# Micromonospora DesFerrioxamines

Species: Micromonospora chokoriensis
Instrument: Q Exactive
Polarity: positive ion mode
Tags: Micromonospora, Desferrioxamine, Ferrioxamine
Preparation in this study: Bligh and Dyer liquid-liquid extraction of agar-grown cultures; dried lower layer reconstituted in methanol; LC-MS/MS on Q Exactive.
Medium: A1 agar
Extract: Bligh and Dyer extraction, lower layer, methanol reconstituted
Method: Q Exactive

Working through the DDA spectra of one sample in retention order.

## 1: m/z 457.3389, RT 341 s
(70.0651,7) (C4H8N+) / (72.0808,17) (C4H10N+) /
(86.0963,80) (C5H12N+) / (185.1647,100) (C10H21N2O+) /
(186.1683,4) / (199.1803,13) (C11H23N2O+) /
(201.1233,5) (C9H17N2O3+) / (213.1596,71) (C11H21N2O2+) /
(214.1631,5) / (227.1752,9) (C12H23N2O2+) /
(231.1704,7) (C11H23N2O3+) / (245.1857,80) (C12H25N2O3+) /
(246.1895,4) / (326.2427,7) (C17H32N3O3+ loss of C6H13NO2)
C23H45N4O5+; most likely C23H44N4O5 as [M+H]+. No structure assigned.

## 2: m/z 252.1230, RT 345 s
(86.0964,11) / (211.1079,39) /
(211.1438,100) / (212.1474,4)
Unassigned.

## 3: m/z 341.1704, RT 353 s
(84.0808,23) (C5H10N+) / (150.0914,10) (C9H12NO+ loss of C7H13NO5) /
(155.0815,9) (C7H11N2O2+ loss of C9H14O4) / (174.0914,6) (C11H12NO+ loss of C5H13NO5) /
(211.1076,4) (C10H15N2O3+ loss of C6H10O3) / (237.1236,7) (C12H17N2O3+ loss of C4H8O3) /
(249.1233,6) (C13H17N2O3+ loss of C3H8O3) / (267.1338,32) (C13H19N2O4+ loss of C3H6O2) /
(285.1443,100) (C13H21N2O5+ loss of C3H4O) / (286.1472,6) /
(293.1493,4) (C15H21N2O4+ loss of CH4O2) / (301.1410,8) /
(323.1599,9) (C16H23N2O5+ loss of H2O) / (341.1702,34) (C16H25N2O6+ precursor)
C16H25N2O6+; most likely C16H24N2O6 as [M+H]+. No structure assigned.

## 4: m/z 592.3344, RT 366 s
(72.0808,100) (C4H10N+) / (120.0808,12) (C8H10N+) /
(171.1491,19) (C9H19N2O+) / (199.1440,11) (C10H19N2O2+) /
(231.1701,21) (C11H23N2O3+) / (235.1077,12) (C12H15N2O3+) /
(263.1024,75) (C13H15N2O4+) / (264.1059,7) /
(314.1707,6) (C14H24N3O5+) / (334.1757,9) (C17H24N3O4+) /
(362.1702,78) (C18H24N3O5+) / (363.1739,9) /
(433.2450,6) (C22H33N4O5+ loss of C7H13NO3) / (461.2401,5) (C23H33N4O6+ loss of C6H13NO2)
C29H46N5O8+; most likely C29H45N5O8 as [M+H]+. No structure assigned. Likely class: Carboxylic acids and derivatives.

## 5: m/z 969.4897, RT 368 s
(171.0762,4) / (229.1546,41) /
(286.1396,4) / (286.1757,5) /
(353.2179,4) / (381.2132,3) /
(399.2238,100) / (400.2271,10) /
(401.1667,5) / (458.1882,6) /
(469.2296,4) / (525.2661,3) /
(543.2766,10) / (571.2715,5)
Unassigned.

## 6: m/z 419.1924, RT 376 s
(72.0807,30) (C4H10N+) / (120.0807,67) (C8H10N+) /
(121.0840,4) / (127.0865,9) (C6H11N2O+) /
(166.0862,70) (C9H12NO2+) / (177.1023,17) (C10H13N2O+) /
(197.0920,100) (C9H13N2O3+) / (201.1234,10) (C9H17N2O3+) /
(223.1075,32) (C11H15N2O3+ loss of C9H12N2O3) / (254.1133,22) (C11H16N3O4+ loss of C9H11NO2) /
(301.1393,6) (C13H21N2O6+ loss of C7H6N2) / (319.2341,8) /
(373.1881,4) (C19H25N4O4+ loss of CH2O2) / (401.1806,8) (C20H25N4O5+ loss of H2O)
C20H27N4O6+; most likely C20H26N4O6 as [M+H]+. No structure assigned.

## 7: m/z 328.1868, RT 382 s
(70.0652,4) / (86.0964,100) (C5H12N+) /
(127.0865,10) (C6H11N2O+) / (128.0705,22) (C6H10NO2+) /
(130.0652,12) (C9H8N+ loss of C6H18N2O5) / (132.1019,28) (C6H14NO2+ loss of C9H12N2O3) /
(197.0920,93) (C9H13N2O3+ loss of C6H13NO2) / (198.0955,6) /
(199.1078,5) (C9H15N2O3+ loss of C6H11NO2) / (282.2056,11)
C15H26N3O5+; most likely C15H25N3O5 as [M+H]+. No structure assigned. Likely class: Carboxylic acids and derivatives.
Candidates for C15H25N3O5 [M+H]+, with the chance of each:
  CC(C)CC(NC(=O)CC1N=C(O)C(C(C)C)N=C1O)C(=O)O (in silico), p=0.13
  not listed, p=0.87

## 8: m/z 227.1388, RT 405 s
(84.0807,3) (C5H10N+ loss of C6H9NO3) / (86.0599,6) (C4H8NO+ loss of C7H11NO2) /
(86.0963,18) (C5H12N+ loss of C6H7NO3) / (114.0549,2) (C5H8NO2+ loss of C6H11NO) /
(174.0218,3) / (181.0971,2) (C9H13N2O2+ loss of C2H6O) /
(181.1334,3) (C10H17N2O+ loss of CH2O2) / (185.0920,2) (C8H13N2O3+ loss of C3H6) /
(185.1283,2) (C9H17N2O2+ loss of C2H2O) / (199.1439,4) (C10H19N2O2+ loss of CO) /
(209.0750,1) / (209.0916,2) /
(209.1283,5) (C11H17N2O2+ loss of H2O) / (227.1387,100) (C11H19N2O3+ precursor)
C11H19N2O3+; most likely C11H18N2O3 as [M+H]+. No structure assigned. Likely class: Carboxylic acids and derivatives.

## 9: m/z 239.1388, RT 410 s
(69.0698,4) (C5H9+ loss of C7H10N2O3) / (70.0652,98) (C4H8N+ loss of C8H11NO3) /
(115.0752,11) (C6H11O2+ loss of C6H8N2O) / (163.0723,7) /
(193.1336,14) (C11H17N2O+ loss of CH2O2) / (197.1282,5) (C10H17N2O2+ loss of C2H2O) /
(198.1124,24) (C10H16NO3+ loss of C2H3N) / (211.1437,4) (C11H19N2O2+ loss of CO) /
(221.1281,11) (C12H17N2O2+ loss of H2O) / (239.1387,100) (C12H19N2O3+ precursor)
Ion formula C12H19N2O3+; adduct and structure open.
Candidates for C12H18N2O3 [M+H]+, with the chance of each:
  CC(=O)N1CCCC1C(=O)N1CCCC1C=O, p=0.06
  CC(=O)CCCC1NC(=O)C2CCCN2C1=O (in silico), p=0.05
  not listed, p=0.89

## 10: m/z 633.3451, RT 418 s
(201.1233,16) (C9H17N2O3+) / (215.1027,100) (C9H15N2O4+) /
(216.1064,5) / (219.1339,11) (C9H19N2O4+) /
(301.1400,4) / (415.2194,5) (C18H31N4O7+) /
(419.2503,14) (C18H35N4O7+)
C27H49N6O11+; most likely C27H48N6O11 as [M+H]+. No structure assigned. Likely class: Fatty Acyls.
Candidates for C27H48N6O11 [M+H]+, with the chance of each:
  O=C(O)CCC(=O)NCCCCCN(O)C(=O)CCC(=O)NCCCCCN(O)C(=O)CCC(=O)NCCCCC[N+](=O)[O-] (in silico), p=0.14
  CC(=O)N(O)CCCNC(=O)CCC(=O)N(O)CCCCCNC(=O)CCC(=O)N(O)CCCCCNC(=O)CCC(=O)O (in silico), p=0.03
  not listed, p=0.83

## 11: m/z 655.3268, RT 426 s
(70.0651,7) (C4H8N+) / (113.8657,2) /
(223.1056,3) (C9H16N2NaO3+) / (255.0944,4) /
(323.2051,13) (C14H28N4NaO3+) / (355.1942,11) /
(423.2214,26) / (435.7733,2) /
(437.2022,2) / (455.2119,25) (C18H32N4NaO8+) /
(555.3109,44) (C23H44N6NaO8+ loss of C4H4O3) / (556.3143,3) /
(579.2671,2) / (655.3263,100) (C27H48N6NaO11+ precursor)
C27H48N6NaO11+; most likely C27H48N6O11 as [M+Na]+. No structure assigned.

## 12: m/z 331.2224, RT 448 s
(84.0807,27) (C5H10N+) / (102.0912,5) (C5H12NO+) /
(144.1019,3) / (161.1284,8) (C7H17N2O2+ loss of C9H14O3) /
(271.2013,100) (C14H27N2O3+ loss of C2H4O2) / (272.2049,8) /
(289.2118,18) (C14H29N2O4+ loss of C2H2O) / (313.2119,3) /
(331.2232,5) (C16H31N2O5+ precursor)
Formula only (level 4): C16H30N2O5, [M+H]+.

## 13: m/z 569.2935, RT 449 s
(86.0600,16) (C4H8NO+) / (86.0964,62) (C5H12N+) /
(171.0764,100) (C7H11N2O3+) / (188.1030,45) (C7H14N3O3+) /
(256.1655,57) (C12H22N3O3+) / (284.1603,60) (C13H22N3O4+) /
(343.1243,16) (C13H19N4O7+) / (354.2017,20) (C17H28N3O5+) /
(399.1874,27) (C17H27N4O7+ loss of C8H14N2O2) / (428.2142,38) (C18H30N5O7+ loss of C7H11NO2) /
(456.2094,70) (C19H30N5O8+ loss of C6H11NO) / (467.2502,15) (C22H35N4O7+ loss of C3H6N2O2) /
(541.2980,58) (C24H41N6O8+ loss of CO) / (569.2905,14) (C25H41N6O9+ precursor)
C25H41N6O9+; most likely C25H40N6O9 as [M+H]+. No structure assigned.

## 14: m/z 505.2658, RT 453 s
(70.0651,8) (C4H8N+) / (72.0808,54) (C4H10N+) /
(116.0706,30) (C5H10NO2+) / (120.0808,82) (C8H10N+) /
(197.1287,9) (C10H17N2O2+) / (225.1232,100) (C11H17N2O3+) /
(243.1342,7) (C11H19N2O4+) / (263.1390,34) (C14H19N2O3+) /
(474.8889,3)
C25H37N4O7+; most likely C25H36N4O7 as [M+H]+. No structure assigned.

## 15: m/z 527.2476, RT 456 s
(70.0652,2) (C4H8N+) / (86.0964,1) /
(229.1548,1) / (283.1261,2) (C11H20N2NaO5+) /
(285.1210,1) (C14H18N2NaO3+) / (365.1061,1) /
(384.1895,4) (C19H27N3NaO4+ loss of C6H9NO3) / (386.1698,2) /
(412.1853,3) / (430.1954,17) (C20H29N3NaO6+ loss of C5H7NO) /
(431.1982,2) / (483.2228,6) /
(509.2376,2) (C25H34N4NaO6+ loss of H2O) / (527.2477,100) (C25H36N4NaO7+ precursor)
C25H36N4NaO7+; most likely C25H36N4O7 as [M+Na]+. No structure assigned.

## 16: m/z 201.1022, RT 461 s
(84.0808,3) / (100.0392,4) /
(132.0807,6) (C9H10N+ loss of C3H3NO) / (159.0916,100) (C10H11N2+ loss of C2H2O) /
(160.0756,5) (C10H10NO+ loss of C2H3N) / (160.0948,5) /
(184.0756,7) (C12H10NO+ loss of NH3) / (201.1021,60) (C12H13N2O+ precursor)
Ion formula C12H13N2O+; adduct and structure open.

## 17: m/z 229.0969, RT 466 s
(70.0652,70) (C4H8N+ loss of C9H5NO2) / (86.0963,5) /
(116.0706,8) / (132.0655,16) /
(159.0916,9) (C10H11N2+ loss of C3H2O2) / (170.0602,5) (C11H8NO+ loss of C2H5NO) /
(183.0917,18) (C12H11N2+ loss of CH2O2) / (184.0965,4) /
(187.0865,17) (C11H11N2O+ loss of C2H2O) / (188.0710,14) (C11H10NO2+ loss of C2H3N) /
(201.1021,18) (C12H13N2O+ loss of CO) / (202.0861,5) (C12H12NO2+ loss of HCN) /
(206.0766,4) / (229.0969,100) (C13H13N2O2+ precursor)
Ion formula C13H13N2O2+; adduct and structure open.

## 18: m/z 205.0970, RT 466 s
(120.0808,11) / (132.0809,4) (C9H10N+ loss of C2H3NO2) /
(146.0600,19) (C9H8NO+ loss of C2H5NO) / (159.0915,5) (C10H11N2+ loss of CH2O2) /
(163.0391,4) / (177.1023,6) /
(177.1386,3) / (188.0705,100) (C11H10NO2+ loss of NH3) /
(189.0735,6) / (205.0971,43) (C11H13N2O2+ precursor)
[M+H]+ of Tryptophan (C11H12N2O2); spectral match. NC(Cc1c[nH]c2ccccc12)C(=O)O Ambiguous: O=C(O)CNCc1c[nH]c2ccccc12 fits too.

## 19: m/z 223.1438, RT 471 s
(159.0327,3) / (164.1069,3) (C10H14NO+ loss of C2H5NO) /
(177.0433,5) / (177.1021,3) (C10H13N2O+ loss of C2H6O) /
(177.1385,10) (C11H17N2+ loss of CH2O2) / (205.1334,69) (C12H17N2O+ loss of H2O) /
(206.1370,4) / (223.1438,100) (C12H19N2O2+ precursor)
Ion formula C12H19N2O2+; adduct and structure open.

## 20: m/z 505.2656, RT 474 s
(72.0808,67) (C4H10N+) / (86.0964,11) (C5H12N+) /
(116.0706,32) (C5H10NO2+) / (120.0807,92) (C8H10N+) /
(197.1284,12) (C10H17N2O2+) / (199.1803,11) (C11H23N2O+) /
(219.1497,7) (C13H19N2O+) / (225.1231,100) (C11H17N2O3+) /
(226.1267,6) / (227.1753,8) (C12H23N2O2+) /
(243.1342,9) (C11H19N2O4+) / (245.0925,6) (C13H13N2O3+) /
(263.1389,39) (C14H19N2O3+) / (279.1698,12) (C15H23N2O3+)
C25H37N4O7+; most likely C25H36N4O7 as [M+H]+. No structure assigned.

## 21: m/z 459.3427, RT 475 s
(70.0651,17) (C4H8N+) / (112.0756,9) (C6H10NO+) /
(130.0861,7) (C6H12NO2+) / (224.1642,11) (C13H22NO2+) /
(283.2012,6) (C15H27N2O3+ loss of C9H20O3) / (284.1855,4) (C15H26NO4+ loss of C9H21NO2) /
(301.2117,100) (C15H29N2O4+ loss of C9H18O2) / (302.2151,7) /
(346.2734,3) / (423.3216,13) (C24H43N2O4+ loss of 2 H2O) /
(441.3323,22) (C24H45N2O5+ loss of H2O)
Best ion formula, uncertain: C24H47N2O6+.

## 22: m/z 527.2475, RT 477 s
(70.0651,3) (C4H8N+) / (86.0964,1) (C5H12N+) /
(283.1262,2) (C11H20N2NaO5+) / (285.1209,1) (C14H18N2NaO3+) /
(343.1685,3) / (384.1893,6) (C19H27N3NaO4+ loss of C6H9NO3) /
(386.1683,1) (C18H25N3NaO5+ loss of C7H11NO2) / (412.1843,4) (C20H27N3NaO5+ loss of C5H9NO2) /
(414.2379,2) (C23H32N3O4+ loss of C2H4NNaO3) / (430.1951,21) (C20H29N3NaO6+ loss of C5H7NO) /
(431.1992,2) / (483.2211,6) (C23H32N4NaO6+ loss of C2H4O) /
(509.2357,2) (C25H34N4NaO6+ loss of H2O) / (527.2471,100) (C25H36N4NaO7+ precursor)
C25H36N4NaO7+; most likely C25H36N4O7 as [M+Na]+. No structure assigned.

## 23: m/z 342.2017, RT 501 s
(70.0651,3) / (84.0807,4) /
(86.0963,79) (C5H12N+) / (132.1018,23) (C6H14NO2+) /
(141.1021,14) (C7H13N2O+) / (211.1075,100) (C10H15N2O3+ loss of C6H13NO2) /
(212.1113,5) / (240.1380,6) /
(296.2217,21) / (301.1404,7) /
(342.2027,3) (C16H28N3O5+ precursor)
C16H28N3O5+; most likely C16H27N3O5 as [M+H]+. No structure assigned. Likely class: Carboxylic acids and derivatives.

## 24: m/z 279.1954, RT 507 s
(81.0699,20) (C6H9+ loss of C11H18O3) / (107.0855,15) (C8H11+ loss of C9H16O3) /
(109.0647,19) (C7H9O+ loss of C10H18O2) / (109.1012,27) (C8H13+ loss of C9H14O3) /
(120.0808,14) / (129.0546,15) (C6H9O3+ loss of C11H18) /
(133.1011,41) (C10H13+ loss of C7H14O3) / (137.0960,24) (C9H13O+ loss of C8H14O2) /
(151.1117,100) (C10H15O+ loss of C7H12O2) / (163.1116,14) (C11H15O+ loss of C6H12O2) /
(169.1222,17) (C10H17O2+ loss of C7H10O) / (179.1065,25) (C11H15O2+ loss of C6H12O) /
(261.1847,42) (C17H25O2+ loss of H2O) / (279.1952,89) (C17H27O3+ precursor)
Precursor ion composition C17H27O3+; no structure assigned.

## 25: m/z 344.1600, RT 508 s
(70.0652,22) (C4H8N+) / (84.0807,10) (C5H10N+) /
(86.0964,13) (C5H12N+) / (116.0706,100) (C5H10NO2+) /
(130.0865,10) (C6H12NO2+) / (187.0867,5) (C11H11N2O+ loss of C7H11NO3) /
(201.1022,21) (C12H13N2O+ loss of C6H9NO3) / (211.1441,6) /
(229.0974,15) (C13H13N2O2+ loss of C5H9NO2) / (280.9746,11) /
(298.1550,4) (C17H20N3O2+ loss of CH2O2) / (298.2376,25) /
(327.0966,22) / (344.1625,15) (C18H22N3O4+ precursor)
C18H22N3O4+; most likely C18H21N3O4 as [M+H]+. No structure assigned.
Candidates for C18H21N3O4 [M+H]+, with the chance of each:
  CC(=O)NC(Cc1c[nH]c2ccccc12)C(=O)N1CCCC1C(=O)O (in silico), p=0.22
  not listed, p=0.78

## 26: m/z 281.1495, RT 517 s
(115.0865,15) (C5H11N2O+ loss of C9H10O3) / (134.0963,100) (C9H12N+ loss of C5H9NO4) /
(148.1119,19) (C10H14N+ loss of C4H7NO4) / (176.1069,46) (C11H14NO+ loss of C3H7NO3) /
(197.1282,11) (C10H17N2O2+ loss of C4H4O2) / (221.1282,15) (C12H17N2O2+ loss of C2H4O2) /
(224.0009,23) / (235.0171,33) /
(235.1438,12) (C13H19N2O2+ loss of CH2O2) / (239.1388,98) (C12H19N2O3+ loss of C2H2O) /
(240.1426,9) / (253.1544,40) (C13H21N2O3+ loss of CO) /
(263.1390,11) (C14H19N2O3+ loss of H2O) / (281.1488,45) (C14H21N2O4+ precursor)
Ion formula C14H21N2O4+; adduct and structure open. Likely class: Carboxylic acids and derivatives.
Candidates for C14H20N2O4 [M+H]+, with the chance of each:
  CC(=O)NC(CCCCn1c(C)ccc1C=O)C(=O)O (in silico), p=0.14
  CC(=O)NC1C=CC(CCC(NC(C)=O)C(=O)O)C=C1, p=0.09
  CC(=O)NC(CCCCn1cccc1C(C)=O)C(=O)O (in silico), p=0.04
  not listed, p=0.73

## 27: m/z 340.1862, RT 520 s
(165.0659,3) / (165.1021,5) (C9H13N2O+ loss of C7H13NO4) /
(181.0971,35) (C9H13N2O2+ loss of C7H13NO3) / (294.1812,20) (C15H24N3O3+ loss of CH2O2) /
(296.1604,6) (C14H22N3O4+ loss of C2H4O) / (299.1100,8) /
(322.1764,4) / (323.1598,100) (C16H23N2O5+ loss of NH3) /
(324.1631,8) / (340.1861,94) (C16H26N3O5+ precursor)
C16H26N3O5+; most likely C16H25N3O5 as [M+H]+. No structure assigned.

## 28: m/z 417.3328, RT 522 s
(70.0652,30) (C4H8N+) / (112.0757,17) (C6H10NO+) /
(129.1023,3) (C6H13N2O+) / (130.0863,11) (C6H12NO2+) /
(147.1127,3) (C6H15N2O2+) / (304.2635,2) (C20H34NO+ loss of C2H11NO4) /
(322.2739,8) (C20H36NO2+ loss of C2H9NO3) / (340.2840,3) (C20H38NO3+ loss of C2H7NO2) /
(364.2838,3) (C22H38NO3+ loss of 2 H2O + NH3) / (381.3110,17) (C22H41N2O3+ loss of 2 H2O) /
(382.2948,5) (C22H40NO4+ loss of H2O + NH3) / (399.3218,41) (C22H43N2O4+ loss of H2O) /
(400.3269,5) / (417.3327,100) (C22H45N2O5+ precursor)
Best ion formula, uncertain: C22H45N2O5+.

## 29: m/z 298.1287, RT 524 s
(180.1383,3) / (196.0605,3) /
(201.1233,4) / (204.1018,17) (C12H14NO2+ loss of C2H6O4) /
(234.1123,9) (C13H16NO3+ loss of CH2O2 + H2O) / (250.1073,9) (C13H16NO4+ loss of CH4O2) /
(252.1229,100) (C13H18NO4+ loss of CH2O2) / (253.1262,10) /
(298.1277,45) (C14H20NO6+ precursor)
C14H20NO6+; most likely C14H19NO6 as [M+H]+. No structure assigned. Likely class: Carboxylic acids and derivatives.
Candidates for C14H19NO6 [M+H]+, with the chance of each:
  O=C(O)CCCC(NCCc1ccc(O)c(O)c1)C(=O)O, p=0.31
  CC(C)C(NC(Cc1ccc(O)c(O)c1)C(=O)O)C(=O)O, p=0.18
  COc1cc(CCNC(CCC(=O)O)C(=O)O)ccc1O, p=0.05
  not listed, p=0.46

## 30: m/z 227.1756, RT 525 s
(69.0699,2) / (86.0600,4) (C4H8NO+ loss of C8H15NO) /
(86.0964,59) (C5H12N+ loss of C7H11NO2) / (114.0913,4) (C6H12NO+ loss of C6H11NO) /
(154.1590,15) (C10H20N+ loss of C2H3NO2) / (181.1334,2) /
(182.1539,19) (C11H20NO+ loss of CH3NO) / (185.1283,3) (C9H17N2O2+ loss of C3H6) /
(199.1440,3) (C10H19N2O2+ loss of C2H4) / (199.1804,30) (C11H23N2O+ loss of CO) /
(209.1282,4) / (227.1751,100) (C12H23N2O2+ precursor)
Ion formula C12H23N2O2+; adduct and structure open. Likely class: Carboxylic acids and derivatives.

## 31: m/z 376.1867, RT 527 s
(86.0964,6) (C5H12N+) / (120.0808,98) (C8H10N+) /
(121.0840,5) / (141.1021,16) (C7H13N2O+) /
(166.0862,51) (C9H12NO2+) / (169.0971,8) (C8H13N2O2+) /
(211.1076,100) (C10H15N2O3+ loss of C9H11NO2) / (212.1111,5) /
(243.0873,5) / (245.0920,4) (C13H13N2O3+ loss of C6H13NO2) /
(376.1876,3) (C19H26N3O5+ precursor)
C19H26N3O5+; most likely C19H25N3O5 as [M+H]+. No structure assigned. Likely class: Carboxylic acids and derivatives.
Candidates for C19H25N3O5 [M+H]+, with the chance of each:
  CC(C)CC1NC(=O)C(CC(=O)NC(Cc2ccccc2)C(=O)O)NC1=O (in silico), p=0.22
  not listed, p=0.78

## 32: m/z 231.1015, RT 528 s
(114.0549,4) / (129.0698,27) (C10H9+ loss of C4H6O3) /
(133.0647,24) (C9H9O+ loss of C5H6O2) / (141.0698,9) (C11H9+ loss of C3H6O3) /
(143.0855,19) (C11H11+ loss of C3H4O3) / (145.0647,25) (C10H9O+ loss of C4H6O2) /
(157.1012,4) (C12H13+ loss of C2H2O3) / (167.0855,11) (C13H11+ loss of CH2O2 + H2O) /
(171.0803,49) (C12H11O+ loss of C2H4O2) / (172.0838,4) /
(185.0961,21) (C13H13O+ loss of CH2O2) / (186.0913,5) /
(213.0909,26) (C14H13O2+ loss of H2O) / (231.1016,100) (C14H15O3+ precursor)
Ion formula C14H15O3+; adduct and structure open.

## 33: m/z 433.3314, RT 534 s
(81.0699,19) (C6H9+) / (85.0647,100) (C5H9O+) /
(95.0855,19) (C7H11+) / (107.0855,26) (C8H11+) /
(109.1011,31) (C8H13+) / (125.0961,28) (C8H13O+) /
(133.1011,28) (C10H13+) / (151.1117,78) (C10H15O+) /
(175.1480,63) (C13H19+) / (193.1586,20) (C13H21O+) /
(217.1586,19) (C15H21O+) / (277.2160,23) (C18H29O2+ loss of C9H16O2) /
(397.3100,20) (C27H41O2+ loss of 2 H2O) / (415.3206,47) (C27H43O3+ loss of H2O)
Ion formula C27H45O4+; adduct and structure open.
